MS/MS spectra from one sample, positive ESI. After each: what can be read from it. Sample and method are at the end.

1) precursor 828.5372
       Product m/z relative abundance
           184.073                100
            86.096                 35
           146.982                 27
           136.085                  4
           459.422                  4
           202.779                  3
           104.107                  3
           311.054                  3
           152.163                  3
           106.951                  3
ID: Unknown. RT 491 s.

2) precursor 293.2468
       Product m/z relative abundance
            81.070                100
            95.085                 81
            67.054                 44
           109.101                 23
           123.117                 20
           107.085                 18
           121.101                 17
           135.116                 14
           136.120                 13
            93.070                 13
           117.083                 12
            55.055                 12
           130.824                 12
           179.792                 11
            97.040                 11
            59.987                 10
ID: The ion is C19H33O2+. RT 422 s.
Assigned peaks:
  135.116 C10H15+ loss of C9H18O2
  123.117 C9H15+ loss of C10H18O2
  121.101 C9H13+ loss of C10H20O2
  109.101 C8H13+ loss of C11H20O2
  107.085 C8H11+ loss of C11H22O2
  95.085 C7H11+ loss of C12H22O2
  93.070 C7H9+
  81.070 C6H9+
  67.054 C5H7+
  55.055 C4H7+

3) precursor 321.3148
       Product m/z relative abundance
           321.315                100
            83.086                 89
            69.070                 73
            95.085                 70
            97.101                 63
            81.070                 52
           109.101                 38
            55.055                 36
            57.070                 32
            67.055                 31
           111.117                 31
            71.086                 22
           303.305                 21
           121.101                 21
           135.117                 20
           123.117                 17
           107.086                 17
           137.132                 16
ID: The ion is C22H41O+. RT 540 s.
Assigned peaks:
  321.315 C22H41O+ precursor
  303.305 C22H39+ loss of H2O
  137.132 C10H17+ loss of C12H24O
  135.117 C10H15+ loss of C12H26O
  123.117 C9H15+ loss of C13H26O
  121.101 C9H13+
  111.117 C8H15+
  109.101 C8H13+
  107.086 C8H11+
  97.101 C7H13+
  95.085 C7H11+
  83.086 C6H11+
  81.070 C6H9+
  71.086 C5H11+
  69.070 C5H9+
  67.055 C5H7+
  57.070 C4H9+
  55.055 C4H7+

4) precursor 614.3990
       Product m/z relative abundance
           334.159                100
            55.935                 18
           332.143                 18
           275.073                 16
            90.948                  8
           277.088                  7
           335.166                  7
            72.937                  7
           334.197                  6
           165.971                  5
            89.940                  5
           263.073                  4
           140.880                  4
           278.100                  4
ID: Unassigned. RT 471 s.

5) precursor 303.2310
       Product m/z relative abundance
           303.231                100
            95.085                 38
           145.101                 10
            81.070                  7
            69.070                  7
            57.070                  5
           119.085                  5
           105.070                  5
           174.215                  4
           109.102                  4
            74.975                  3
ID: The ion is C20H31O2+. RT 461 s.
Assigned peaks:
  303.231 C20H31O2+ precursor
  145.101 C11H13+ loss of C9H18O2
  119.085 C9H11+ loss of C11H20O2
  109.102 C8H13+ loss of C12H18O2
  105.070 C8H9+ loss of C12H22O2
  95.085 C7H11+
  81.070 C6H9+
  69.070 C5H9+
  57.070 C4H9+

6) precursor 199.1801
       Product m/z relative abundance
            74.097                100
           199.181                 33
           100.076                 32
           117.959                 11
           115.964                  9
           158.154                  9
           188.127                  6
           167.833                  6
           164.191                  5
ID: Likely formula C11H22N2O ([M+H]+, ion C11H23N2O+). RT 574 s.
Ranked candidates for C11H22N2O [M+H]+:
  0.19 3-cyclohexyl-1,1-diethylurea, CCN(CC)C(=O)NC1CCCCC1
  0.81 not listed
Assigned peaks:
  199.181 C11H23N2O+ precursor
  158.154 C9H20NO+ loss of C2H3N
  100.076 C5H10NO+ loss of C6H13N
  74.097 C4H12N+ loss of C7H11NO

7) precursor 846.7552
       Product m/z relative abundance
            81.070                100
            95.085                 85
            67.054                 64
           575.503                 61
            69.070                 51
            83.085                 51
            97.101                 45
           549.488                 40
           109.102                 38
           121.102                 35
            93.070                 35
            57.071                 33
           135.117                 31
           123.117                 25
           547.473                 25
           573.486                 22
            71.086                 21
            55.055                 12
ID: triacylglycerol; TG 50:3; C53H96O6; [M+NH4]+. Sum composition; the individual chains are not resolved. RT 568 s.
Assigned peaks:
  575.503 C37H67O4+
  573.486 C37H65O4+
  549.488 C35H65O4+
  547.473 C35H63O4+
  135.117 C10H15+
  123.117 C9H15+
  121.102 C9H13+
  109.102 C8H13+
  97.101 C7H13+
  95.085 C7H11+
  93.070 C7H9+
  83.085 C6H11+
  81.070 C6H9+
  71.086 C5H11+
  69.070 C5H9+
  67.054 C5H7+
  57.071 C4H9+
  55.055 C4H7+

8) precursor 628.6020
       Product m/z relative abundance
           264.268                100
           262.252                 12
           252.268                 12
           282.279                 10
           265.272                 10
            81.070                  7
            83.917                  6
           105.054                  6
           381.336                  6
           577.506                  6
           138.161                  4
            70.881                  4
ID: Cer 18:1;O2/24:2, C42H79NO3, [M+H-H2O]+; ceramide by its class-specific fragments. Double-bond positions are not determined. RT 570 s.
Assigned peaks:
  282.279 C18H36NO+
  264.268 C18H34N+
  262.252 C18H32N+
  252.268 C17H34N+
  81.070 C6H9+

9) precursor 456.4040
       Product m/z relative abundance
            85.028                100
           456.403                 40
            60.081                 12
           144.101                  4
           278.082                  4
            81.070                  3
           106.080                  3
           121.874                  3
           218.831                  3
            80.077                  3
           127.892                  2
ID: The ion is C27H54NO4+. RT 475 s.
Assigned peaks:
  456.403 C27H54NO4+ precursor
  85.028 C4H5O2+
  60.081 C3H10N+

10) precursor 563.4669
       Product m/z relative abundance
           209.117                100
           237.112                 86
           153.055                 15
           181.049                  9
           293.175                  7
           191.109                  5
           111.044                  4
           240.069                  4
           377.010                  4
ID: Likely formula C35H62O5 ([M+H]+, ion C35H63O5+). RT 618 s.
Assigned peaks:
  293.175 C17H25O4+
  237.112 C13H17O4+
  209.117 C12H17O3+
  181.049 C9H9O4+
  153.055 C8H9O3+
  111.044 C6H7O2+

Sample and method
Sample origin: Mus musculus
MS platform: Q Exactive
Study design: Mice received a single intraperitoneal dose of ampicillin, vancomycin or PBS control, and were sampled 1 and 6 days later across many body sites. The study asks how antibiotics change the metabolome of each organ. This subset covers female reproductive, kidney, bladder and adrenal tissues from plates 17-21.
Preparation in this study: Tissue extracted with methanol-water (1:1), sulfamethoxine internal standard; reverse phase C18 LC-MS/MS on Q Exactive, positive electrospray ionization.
Sample metadata: extract: methanol-water (1:1); sex: female; method: C18 reverse phase, positive ESI, Q Exactive; material: uterus
Title: ABX 3D Mouse Plates 17-21
